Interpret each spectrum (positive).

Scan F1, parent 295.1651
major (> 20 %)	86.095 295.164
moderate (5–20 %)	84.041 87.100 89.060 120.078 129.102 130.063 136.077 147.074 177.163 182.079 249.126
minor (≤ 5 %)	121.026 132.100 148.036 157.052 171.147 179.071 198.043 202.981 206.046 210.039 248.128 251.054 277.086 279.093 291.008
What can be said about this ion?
Ion C15H23N2O4+, likely [M+H]+ of C15H22N2O4; structure open. Likely class: Carboxylic acids and derivatives. (p = 0.98). RT 126 s.
Structure candidates for C15H22N2O4 [M+H]+, most likely first: H-Leu-Tyr-OH, CC(C)CC(N)C(=O)NC(Cc1ccc(O)cc1)C(=O)O, p=0.32; Ile-Tyr, CCC(C)C(N)C(=O)NC(Cc1ccc(O)cc1)C(=O)O, p=0.09; something else, p=0.59
Peaks: m/z 295.164 precursor; m/z 248.128 C14H18NO3+ (loss of CH5NO); m/z 179.071 C10H11O3+ (loss of C5H12N2O); m/z 177.163 C13H21+ (loss of C2H2N2O4); m/z 129.102 C6H13N2O+ (loss of C9H10O3); m/z 86.095 C5H12N+

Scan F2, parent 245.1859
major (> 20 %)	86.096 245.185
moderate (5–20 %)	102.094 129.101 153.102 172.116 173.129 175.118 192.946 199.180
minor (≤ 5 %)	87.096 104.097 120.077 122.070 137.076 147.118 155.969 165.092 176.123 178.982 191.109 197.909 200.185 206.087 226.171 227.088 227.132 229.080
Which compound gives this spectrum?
Ion C12H25N2O3+, likely [M+H]+ of C12H24N2O3; structure open. Likely class: Carboxylic acids and derivatives. (p = 0.95). RT 148 s.
Structure candidates for C12H24N2O3 [M+H]+, most likely first: Leucylleucine, CC(C)CC(N)C(=O)NC(CC(C)C)C(=O)O, p=0.10; H-Leu-Ile-OH, CCC(C)C(NC(=O)C(N)CC(C)C)C(=O)O, p=0.09; H-Ile-Leu-OH, CCC(C)C(N)C(=O)NC(CC(C)C)C(=O)O, p=0.04; something else, p=0.77
Peaks: m/z 245.185 precursor; m/z 199.180 C11H23N2O+ (loss of CH2O2); m/z 173.129 C8H17N2O2+ (loss of C4H8O); m/z 129.101 C6H13N2O+ (loss of C6H12O2); m/z 86.096 C5H12N+ (loss of C7H13NO3)

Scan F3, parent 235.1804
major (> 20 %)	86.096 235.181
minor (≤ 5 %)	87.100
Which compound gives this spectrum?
Ion C14H23N2O+, likely [M+H]+ of C14H22N2O; structure open. (p = 0.99). RT 152 s.
Peaks: m/z 235.181 precursor; m/z 86.096 C5H12N+ (loss of C9H11NO)

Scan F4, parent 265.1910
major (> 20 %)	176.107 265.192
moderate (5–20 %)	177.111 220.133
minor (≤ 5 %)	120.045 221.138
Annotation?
Level 2: Tetracaine | C15H24N2O2 | [M+H]+ | c1cc(C(=O)OCCN(C)C)ccc1NCCCC. Class: Benzenoids > Benzene and substituted derivatives. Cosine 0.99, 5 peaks. RT 222 s.
Peaks: m/z 265.192 precursor; m/z 220.133 C13H18NO2+ (loss of C2H7N); m/z 176.107 C11H14NO+ from *C(=O)c1ccc(NCCCC)cc1; m/z 120.045 C7H6NO+ (loss of C8H19NO)

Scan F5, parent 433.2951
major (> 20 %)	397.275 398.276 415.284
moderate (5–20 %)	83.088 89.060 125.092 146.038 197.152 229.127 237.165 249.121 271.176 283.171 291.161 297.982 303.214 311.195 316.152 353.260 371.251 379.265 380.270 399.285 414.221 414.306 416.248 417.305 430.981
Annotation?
Ion formula C26H41O5+; adduct and structure open. (p = 0.93). RT 246 s.
Peaks: m/z 415.284 C26H39O4+ (loss of H2O); m/z 397.275 C26H37O3+ (loss of 2 H2O); m/z 380.270 C26H36O2+•

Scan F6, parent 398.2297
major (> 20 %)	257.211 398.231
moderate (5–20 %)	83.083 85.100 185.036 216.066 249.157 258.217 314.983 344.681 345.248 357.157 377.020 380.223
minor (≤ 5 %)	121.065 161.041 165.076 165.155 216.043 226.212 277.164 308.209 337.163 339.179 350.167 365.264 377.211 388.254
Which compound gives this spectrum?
lysophosphatidylethanolamine; LPE 12:0; C17H36NO7P; [M+H]+. RT 285 s.
Peaks: m/z 398.231 precursor; m/z 257.211 C15H29O3+ (loss of C2H8NO4P); m/z 185.036 C8H10O3P+; m/z 121.065 C8H9O+; m/z 85.100 C6H13+

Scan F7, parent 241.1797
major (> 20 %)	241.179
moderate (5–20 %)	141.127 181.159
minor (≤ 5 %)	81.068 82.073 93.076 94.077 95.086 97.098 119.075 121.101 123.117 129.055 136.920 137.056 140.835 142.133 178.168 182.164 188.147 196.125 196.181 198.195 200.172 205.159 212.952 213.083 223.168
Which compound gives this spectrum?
Ion formula C14H25O3+; adduct and structure open. (p = 0.98). RT 294 s.
Peaks: m/z 241.179 precursor; m/z 223.168 C14H23O2+ (loss of H2O); m/z 205.159 C14H21O+ (loss of 2 H2O); m/z 181.159 C12H21O+ (loss of C2H4O2); m/z 141.127 C9H17O+ (loss of C5H8O2); m/z 129.055 C6H9O3+ (loss of C8H16); m/z 123.117 C9H15+ (loss of C5H10O3); m/z 121.101 C9H13+ (loss of C5H12O3); m/z 95.086 C7H11+ (loss of C7H14O3)

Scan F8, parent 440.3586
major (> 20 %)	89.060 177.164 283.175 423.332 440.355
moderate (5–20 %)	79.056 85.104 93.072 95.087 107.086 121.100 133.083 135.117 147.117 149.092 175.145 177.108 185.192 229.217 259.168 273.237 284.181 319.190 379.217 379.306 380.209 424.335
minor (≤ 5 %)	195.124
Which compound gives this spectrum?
Ion C22H50NO7+, likely [M+NH4]+ of C22H46O7; structure open. (p = 0.95). RT 355 s.
Structure candidates for C22H46O7 [M+NH4]+, most likely first: CCCCCCCCCCOCCOCCOCCOCCOCCOCCO, p=0.48; CC(C)CCCCCCCOCCOCCOCCOCCOCCOCCO, p=0.05; CCCCCC(CCC)COCCOCCOCCOCCOCCOCCO, p=0.05; something else, p=0.42
Peaks: m/z 440.355 precursor; m/z 423.332 C22H47O7+ (loss of NH3); m/z 379.306 C20H43O6+ (loss of C2H7NO); m/z 283.175 C12H27O7+ (loss of C10H23N); m/z 229.217 C14H29O2+; m/z 177.164 C13H21+; m/z 147.117 C11H15+; m/z 135.117 C10H15+; m/z 121.100 C9H13+; m/z 107.086 C8H11+; m/z 89.060 C4H9O2+

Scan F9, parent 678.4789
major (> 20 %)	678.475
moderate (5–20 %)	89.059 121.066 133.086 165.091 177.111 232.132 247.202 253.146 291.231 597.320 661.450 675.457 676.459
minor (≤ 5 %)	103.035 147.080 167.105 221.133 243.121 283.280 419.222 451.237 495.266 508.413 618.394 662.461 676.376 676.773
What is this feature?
Ion formula C35H68NO11+; adduct and structure open. Likely class: Phenol ethers. (p = 0.94). RT 382 s.
Peaks: m/z 678.475 precursor; m/z 661.450 C35H65O11+ (loss of NH3); m/z 618.394 C32H58O11+•; m/z 508.413 C31H56O5+•; m/z 291.231 C19H31O2+; m/z 253.146 C17H19NO+•; m/z 243.121 C12H19O5+; m/z 232.132 C14H18NO2+; m/z 221.133 C17H17+; m/z 177.111 C8H17O4+; m/z 165.091 C10H13O2+; m/z 147.080 C10H11O+; m/z 133.086 C6H13O3+; m/z 89.059 C4H9O2+

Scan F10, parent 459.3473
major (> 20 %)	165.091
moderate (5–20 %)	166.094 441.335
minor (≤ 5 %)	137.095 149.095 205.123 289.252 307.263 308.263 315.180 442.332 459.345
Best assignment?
Ion formula C29H47O4+; adduct and structure open. (p = 1.00). RT 386 s.
Peaks: m/z 459.345 precursor; m/z 441.335 C29H45O3+ (loss of H2O); m/z 165.091 C10H13O2+

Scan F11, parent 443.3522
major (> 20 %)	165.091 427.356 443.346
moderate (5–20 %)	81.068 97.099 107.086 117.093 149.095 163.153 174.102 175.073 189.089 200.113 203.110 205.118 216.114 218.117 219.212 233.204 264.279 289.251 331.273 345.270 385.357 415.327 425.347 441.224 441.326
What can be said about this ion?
Ion formula C29H47O3+; adduct and structure open. Likely class: Prenol lipids. (p = 0.96). RT 466 s.
Structure candidates, most likely first: CC(C)=CCCC(C)=CCCC(C)=CCCC(C)(O)CCc1c(C)c(O)c(C)c(C)c1O as [M+H]+, p=0.15; 13'-carboxy-alpha-tocopherol, Cc1c(C)c2c(c(C)c1O)CCC(C)(CCCC(C)CCCC(C)CCCC(C)C(=O)O)O2 as [M+H-H2O]+, p=0.06; CC(C)=CCCC(C)=CCCC(C)=CCCC(C)(O)CCc1c(C)c(C)c(O)c(O)c1C as [M+H]+, p=0.04; something else, p=0.75
Peaks: m/z 443.346 precursor; m/z 289.251 C20H33O+ (loss of C9H14O2); m/z 165.091 C10H13O2+; m/z 107.086 C8H11+

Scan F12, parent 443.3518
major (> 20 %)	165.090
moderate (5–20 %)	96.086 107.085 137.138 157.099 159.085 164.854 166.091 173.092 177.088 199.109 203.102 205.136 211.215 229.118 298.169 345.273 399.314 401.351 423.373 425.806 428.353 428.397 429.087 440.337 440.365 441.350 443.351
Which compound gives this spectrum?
Ion formula C29H47O3+; adduct and structure open. (p = 0.97). RT 494 s.
Peaks: m/z 443.351 precursor; m/z 165.090 C10H13O2+; m/z 107.085 C8H11+

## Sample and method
Sample origin: Homo sapiens
Acquired on: maXis impact HD
Preparation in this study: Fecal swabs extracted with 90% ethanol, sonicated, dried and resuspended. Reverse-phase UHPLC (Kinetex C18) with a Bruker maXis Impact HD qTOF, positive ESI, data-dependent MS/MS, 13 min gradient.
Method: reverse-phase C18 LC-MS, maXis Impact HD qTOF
Extract: 90% ethanol-water
Material: stool (fecal swab)
Dataset: American Gut Phase 1 - Metabolomics
